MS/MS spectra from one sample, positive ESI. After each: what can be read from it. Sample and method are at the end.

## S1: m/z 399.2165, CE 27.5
[91.0548, 48%] <C7H7+> | [93.0706, 33%] <C7H9+> | [95.0497, 81%] <C6H7O+> | [105.0703, 32%] <C8H9+> | [121.0650, 39%] <C8H9O+> | [133.0649, 32%] <C9H9O+> |
[155.0704, 41%] <C8H11O3+> | [167.0706, 29%] <C9H11O3+> | [181.0497, 100%] <C9H9O4+> | [245.1537, 29%] <C16H21O2+>
Call: Composition C24H31O5+; not identified further. Confidence 1.00.

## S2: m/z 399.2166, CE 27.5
[79.0550, 8%] <C6H7+> | [91.0549, 10%] <C7H7+> | [93.0705, 12%] <C7H9+> | [105.0704, 11%] <C8H9+> | [119.0860, 10%] <C9H11+> | [127.0391, 9%] <C6H7O3+> |
[133.1014, 11%] <C10H13+> | [153.0183, 100%] <C7H5O4+> | [213.1639, 13%] <C16H21+> | [381.2061, 32%] <C24H29O4+>
Call: Composition C24H31O5+; not identified further. Confidence 1.00.

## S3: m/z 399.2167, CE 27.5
[67.0551, 37%] <C5H7+> | [79.0550, 53%] <C6H7+> | [81.0706, 75%] <C6H9+> | [83.0135, 29%] <C4H3O2+> | [91.0548, 54%] <C7H7+> | [93.0704, 37%] <C7H9+> |
[105.0703, 34%] <C8H9+> | [167.0706, 27%] <C9H11O3+> | [181.0497, 100%] <C9H9O4+> | [399.2164, 56%] <C24H31O5+ (precursor)>
Call: Composition C24H31O5+; not identified further. Confidence 1.00.

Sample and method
Source given for the study: Syzygium hancei
Instrument: Q Exactive
Title: Reference metabolome of Syzygium hancei, several tissues, redundant spectra removed
